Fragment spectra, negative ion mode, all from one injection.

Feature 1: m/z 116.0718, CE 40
- S [above 40% of base peak]: 59.0137 [C2H3O2- (C3H7N lost)], 116.0718 [C5H10NO2- (precursor)]
- W [below 10%]: 67.8807, 71.0503 [C4H7O- (CH3NO lost)], 72.0455, 73.0296 [C3H5O2- (C2H5N lost)], 74.0247, 87.0455 [C4H7O2- (CH3N lost)], 89.0148, 98.0249, 99.9257, 100.9865, 101.9958
What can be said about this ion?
The ion is C5H10NO2-. Likely class: Carboxylic acids and derivatives. Estimated probability 1.00. RT 6.5 min.

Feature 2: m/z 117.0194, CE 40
- S [above 40% of base peak]: 73.0297 [C3H5O2- (CO2 lost)], 99.9258
- M [10-40%]: 59.0136 [C2H3O2- (C2H2O2 lost)], 99.0088 [C4H3O3- (H2O lost)], 117.0196 [C4H5O4- (precursor)]
Which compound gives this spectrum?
The ion is C4H5O4-. Estimated probability 1.00. RT 4.6 min.

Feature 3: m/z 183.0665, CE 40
- S [above 40% of base peak]: 59.0138 [C2H3O2- (C7H8O2 lost)], 121.0660 [C8H9O- (CH2O3 lost)]
- M [10-40%]: 57.0344 [C3H5O- (C6H6O3 lost)], 112.9856, 123.0454 [C7H7O2- (C2H4O2 lost)], 124.0528 [C7H8O2-•], 139.0768 [C8H11O2- (CO2 lost)], 139.1128, 183.0661 [C9H11O4- (precursor)]
- W [below 10%]: 68.9960, 71.0503 [C4H7O- (C5H4O3 lost)], 87.0090 [C3H3O3- (C6H8O lost)], 95.0500 [C6H7O- (C3H4O3 lost)], 108.0220, 109.0659 [C7H9O- (C2H2O3 lost)], 148.8494, 154.9306, 180.0092
What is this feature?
The ion is C9H11O4-. Estimated probability 0.99. RT 6.3 min.

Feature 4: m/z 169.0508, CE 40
- S [above 40% of base peak]: 57.0345 [C3H5O- (C5H4O3 lost)], 87.0091 [C3H3O3- (C5H6O lost)], 125.0612 [C7H9O2- (CO2 lost)], 125.0973
- M [10-40%]: 69.0347 [C4H5O- (C4H4O3 lost)], 83.0508 [C5H7O- (C3H2O3 lost)], 97.0660 [C6H9O- (C2O3 lost)], 107.0502 [C7H7O- (CH2O3 lost)], 132.8681, 134.8655, 169.0511 [C8H9O4- (precursor)]
- W [below 10%]: 52.9287, 59.0137 [C2H3O2- (C6H6O2 lost)], 134.0476
Annotation?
The ion is C8H9O4-. Estimated probability 0.99. RT 6.2 min.

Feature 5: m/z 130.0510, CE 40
- S [above 40% of base peak]: 88.0406 [C3H6NO2- (C2H2O lost)]
- M [10-40%]: 84.0823
Best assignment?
The ion is C5H8NO3-. Estimated probability 0.99. RT 1.3 min.

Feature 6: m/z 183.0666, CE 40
- S [above 40% of base peak]: 57.0344 [C3H5O- (C6H6O3 lost)], 139.1131
- M [10-40%]: 59.0138 [C2H3O2- (C7H8O2 lost)], 123.0818, 141.0925
- W [below 10%]: 69.0347 [C4H5O- (C5H6O3 lost)], 71.0504 [C4H7O- (C5H4O3 lost)], 78.9190, 80.9171, 83.0505, 97.0658, 111.0817, 112.9857, 113.0609 [C6H9O2- (C3H2O2 lost)], 121.0659 [C8H9O- (CH2O3 lost)], 139.0767 [C8H11O2- (CO2 lost)], 165.0918, 183.0669 [C9H11O4- (precursor)]
What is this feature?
The ion is C9H11O4-. Estimated probability 0.97. RT 5.7 min.

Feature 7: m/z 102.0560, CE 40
- S [above 40% of base peak]: 73.0296 [C3H5O2- (CH3N lost)], 102.0561 [C4H8NO2- (precursor)]
- M [10-40%]: 53.0006, 59.0136 [C2H3O2- (C2H5N lost)]
Identity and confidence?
Likely formula C4H9NO2 ([M-H]-, ion C4H8NO2-). Estimated probability 0.96. RT 1.5 min.

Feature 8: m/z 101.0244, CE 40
- S [above 40% of base peak]: 57.0345 [C3H5O- (CO2 lost)], 59.0137 [C2H3O2- (C2H2O lost)], 60.0171, 73.0297 [C3H5O2- (CO lost)], 101.0241 [C4H5O3- (precursor)]
- M [10-40%]: 54.9225, 58.0301, 77.0013
What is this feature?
The ion is C4H5O3-. Estimated probability 1.00. RT 3.6 min.

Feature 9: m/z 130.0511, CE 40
- S [above 40% of base peak]: 88.0408 [C3H6NO2- (C2H2O lost)], 130.0508 [C5H8NO3- (precursor)]
- M [10-40%]: 70.0709, 77.9482, 121.0825
Identity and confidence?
The ion is C5H8NO3-. Estimated probability 1.00. RT 2.7 min.

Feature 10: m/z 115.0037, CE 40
- S [above 40% of base peak]: 71.0139 [C3H3O2- (CO2 lost)], 97.0656
- M [10-40%]: 71.0503
What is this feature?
Likely formula C4H4O4 ([M-H]-, ion C4H3O4-). Estimated probability 0.98. RT 3.8 min.
Structure candidates for C4H4O4 [M-H]-, most likely first: Fumaric acid, O=C(O)C=CC(=O)O (0.34) | 3-hydroxy-4-oxobut-2-enoic acid, O=CC(O)=CC(=O)O (0.10) | 2-formyl-3-hydroxyprop-2-enoic acid, O=CC(=CO)C(=O)O (0.08) | something else (0.48)

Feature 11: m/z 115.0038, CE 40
- S [above 40% of base peak]: 71.0140 [C3H3O2- (CO2 lost)]
- M [10-40%]: 115.0039 [C4H3O4- (precursor)]
- W [below 10%]: 93.9067, 101.0877
Identity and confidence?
Likely formula C4H4O4 ([M-H]-, ion C4H3O4-). Estimated probability 0.92. RT 5.0 min.
Structure candidates for C4H4O4 [M-H]-, most likely first: Fumaric acid, O=C(O)C=CC(=O)O (0.48) | 3-hydroxy-4-oxobut-2-enoic acid, O=CC(O)=CC(=O)O (0.06) | 2-methyl-3-oxooxirane-2-carboxylic acid, CC1(C(=O)O)OC1=O (0.06) | something else (0.40)

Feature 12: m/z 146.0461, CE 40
- S [above 40% of base peak]: 74.0250 [C2H4NO2- (C3H4O2 lost)], 102.0351, 102.0558 [C4H8NO2- (CO2 lost)]
- M [10-40%]: 74.9404, 111.1012, 113.9215, 116.0358 [C4H6NO3- (CH2O lost)], 146.0451 [C5H8NO4- (precursor)]
What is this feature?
The ion is C5H8NO4-. Estimated probability 1.00. RT 7.4 min.

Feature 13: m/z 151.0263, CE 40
- S [above 40% of base peak]: 151.0265 [C5H3N4O2- (precursor)]
- M [10-40%]: 92.9281, 108.0203 [C4H2N3O- (HNCO lost)]
- W [below 10%]: 79.9578
What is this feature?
The ion is C5H3N4O2-. Estimated probability 1.00. RT 7.4 min.

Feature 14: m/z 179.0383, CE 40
- S [above 40% of base peak]: 59.0137 [C2H3O2- (C4H8O2S lost)]
- M [10-40%]: 89.0246 [C3H5O3- (C3H6OS lost)], 101.0245 [C4H5O3- (C2H6OS lost)]
- W [below 10%]: 91.8656, 139.9288, 150.1007
What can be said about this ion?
Likely formula C6H12O4S ([M-H]-, ion C6H11O4S-). Likely class: Organooxygen compounds. Estimated probability 0.94. RT 2.1 min.

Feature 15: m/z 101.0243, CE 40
- S [above 40% of base peak]: 59.0136 [C2H3O2- (C2H2O lost)], 60.0171, 73.0297 [C3H5O2- (CO lost)], 101.0244 [C4H5O3- (precursor)]
- M [10-40%]: 57.0344 [C3H5O- (CO2 lost)], 58.0296
Identity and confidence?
The ion is C4H5O3-. Estimated probability 1.00. RT 3.1 min.

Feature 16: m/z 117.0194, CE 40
- S [above 40% of base peak]: 59.0138 [C2H3O2- (C2H2O2 lost)]
- M [10-40%]: 71.0503, 73.0297 [C3H5O2- (CO2 lost)], 87.0456
- W [below 10%]: 52.9436, 99.9258, 105.1092, 117.0194 [C4H5O4- (precursor)]
What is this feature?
The ion is C4H5O4-. Estimated probability 1.00. RT 6.6 min.

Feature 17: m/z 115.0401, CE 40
- S [above 40% of base peak]: 71.0141 [C3H3O2- (C2H4O lost)], 71.0503 [C4H7O- (CO2 lost)], 97.9316, 115.0401 [C5H7O3- (precursor)]
- M [10-40%]: 99.9256
Best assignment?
The ion is C5H7O3-. Estimated probability 1.00. RT 2.2 min.

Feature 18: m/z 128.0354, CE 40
- S [above 40% of base peak]: 128.0355 [C5H6NO3- (precursor)]
- W [below 10%]: 82.0303 [C4H4NO- (CH2O2 lost)], 111.1504
Annotation?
The ion is C5H6NO3-. Likely class: Carboxylic acids and derivatives. Estimated probability 0.99. RT 1.7 min.

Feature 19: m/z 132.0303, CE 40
- S [above 40% of base peak]: 87.0453, 88.0409 [C3H6NO2- (CO2 lost)], 88.0488, 115.0040 [C4H3O4- (NH3 lost)]
- M [10-40%]: 71.0140 [C3H3O2- (CH3NO2 lost)], 72.9934 [C2HO3- (C2H5NO lost)], 89.0446, 114.0282, 132.0300 [C4H6NO4- (precursor)]
What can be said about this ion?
The ion is C4H6NO4-. Estimated probability 1.00. RT 7.7 min.

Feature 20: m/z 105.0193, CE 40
- S [above 40% of base peak]: 105.0192 [C3H5O4- (precursor)]
- M [10-40%]: 59.0136 [C2H3O2- (CH2O2 lost)], 72.9931 [C2HO3- (CH4O lost)], 75.0089 [C2H3O3- (CH2O lost)]
Best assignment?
The ion is C3H5O4-. Estimated probability 1.00. RT 7.3 min.

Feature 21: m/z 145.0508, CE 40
- S [above 40% of base peak]: 61.9883, 71.0503 [C4H7O- (C2H2O3 lost)]
- M [10-40%]: 71.0139 [C3H3O2- (C3H6O2 lost)], 72.9932 [C2HO3- (C4H8O lost)], 87.0091 [C3H3O3- (C3H6O lost)], 89.0246 [C3H5O3- (C3H4O lost)]
- W [below 10%]: 59.0137 [C2H3O2- (C4H6O2 lost)], 75.0089 [C2H3O3- (C4H6O lost)], 99.0452 [C5H7O2- (CH2O2 lost)], 101.0610, 103.9571, 129.0558
What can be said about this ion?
The ion is C6H9O4-. Estimated probability 1.00. RT 6.3 min.

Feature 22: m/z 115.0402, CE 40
- S [above 40% of base peak]: 71.0140 [C3H3O2- (C2H4O lost)], 71.0503 [C4H7O- (CO2 lost)], 97.9314, 99.9259, 115.0404 [C5H7O3- (precursor)]
- M [10-40%]: 59.0140 [C2H3O2- (C3H4O lost)], 73.0409, 107.0247
What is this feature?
The ion is C5H7O3-. Estimated probability 1.00. RT 0.8 min.

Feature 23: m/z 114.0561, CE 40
- S [above 40% of base peak]: 71.0140 [C3H3O2- (C2H5N lost)], 114.0561 [C5H8NO2- (precursor)]
- W [below 10%]: 71.0505
What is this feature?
Likely formula C5H9NO2 ([M-H]-, ion C5H8NO2-). Estimated probability 0.98. RT 5.1 min.

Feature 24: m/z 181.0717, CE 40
- S [above 40% of base peak]: 59.0137 [C2H3O2- (C4H10O4 lost)]
- M [10-40%]: 101.0243 [C4H5O3- (C2H8O3 lost)]
- W [below 10%]: 58.0710, 69.8811, 71.0140 [C3H3O2- (C3H10O4 lost)], 73.9216, 89.0249 [C3H5O3- (C3H8O3 lost)], 108.0977, 140.1124, 181.0718 [C6H13O6- (precursor)]
Best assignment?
The ion is C6H13O6-. Estimated probability 1.00. RT 1.7 min.

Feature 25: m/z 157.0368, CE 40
- S [above 40% of base peak]: 59.0137 [C2H3O2- (C2H2N4O lost)]
- W [below 10%]: 97.0044, 112.9227, 113.0613, 113.0978, 114.0313
Which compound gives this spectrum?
Likely formula C4H6N4O3 ([M-H]-, ion C4H5N4O3-). Estimated probability 0.95. RT 6.9 min.
Structure candidates for C4H6N4O3 [M-H]-, most likely first: Allantoin, NC(=O)NC1N=C(O)N=C1O (0.48) | 6-amino-5-hydroxyimino-1,3-diazinane-2,4-dione, NC1NC(=O)NC(=O)C1=NO (0.03) | something else (0.49)

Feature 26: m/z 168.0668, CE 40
- S [above 40% of base peak]: 122.0611 [C7H8NO- (CH2O2 lost)], 150.0563 [C8H8NO2- (H2O lost)]
- M [10-40%]: 97.9883 [C3NO3- (C5H10 lost)], 132.8677, 138.0561 [C7H8NO2- (CH2O lost)], 166.0507, 168.0671 [C8H10NO3- (precursor)]
- W [below 10%]: 66.8914, 74.8925, 122.8984
Annotation?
The ion is C8H10NO3-. Estimated probability 1.00. RT 6.7 min.

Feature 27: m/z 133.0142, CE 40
- S [above 40% of base peak]: 71.0140 [C3H3O2- (CH2O3 lost)], 115.0041 [C4H3O4- (H2O lost)]
- M [10-40%]: 72.9933 [C2HO3- (C2H4O2 lost)], 87.0453, 124.9498, 133.0146 [C4H5O5- (precursor)]
What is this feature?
The ion is C4H5O5-. Estimated probability 1.00. RT 7.7 min.

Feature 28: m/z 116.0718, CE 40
- S [above 40% of base peak]: 116.0719 [C5H10NO2- (precursor)]
- M [10-40%]: 73.0297 [C3H5O2- (C2H5N lost)]
- W [below 10%]: 59.0137 [C2H3O2- (C3H7N lost)], 62.0831, 74.0249 [C2H4NO2- (C3H6 lost)], 76.0979, 79.9695, 89.0150, 90.1074, 94.9436, 98.0247, 99.0091, 99.9257
What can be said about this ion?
The ion is C5H10NO2-. Likely class: Carboxylic acids and derivatives. Estimated probability 1.00. RT 5.7 min.

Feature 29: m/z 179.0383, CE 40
- S [above 40% of base peak]: 59.0137 [C2H3O2- (C4H8O2S lost)]
- M [10-40%]: 71.0141 [C3H3O2- (C3H8O2S lost)], 89.0250 [C3H5O3- (C3H6OS lost)], 101.0247 [C4H5O3- (C2H6OS lost)]
- W [below 10%]: 55.9252, 70.0288, 70.9848, 93.0347 [C6H5O- (H6O3S lost)]
What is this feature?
Likely formula C6H12O4S ([M-H]-, ion C6H11O4S-). Likely class: Organooxygen compounds. Estimated probability 0.94. RT 1.1 min.

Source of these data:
Organism or sample type: Mus musculus
Mass spectrometer: Thermo Q Exactive Plus Orbitrap
Genotype: ApoE knockout
Treatment: untreated
Material: bone marrow-derived macrophages
This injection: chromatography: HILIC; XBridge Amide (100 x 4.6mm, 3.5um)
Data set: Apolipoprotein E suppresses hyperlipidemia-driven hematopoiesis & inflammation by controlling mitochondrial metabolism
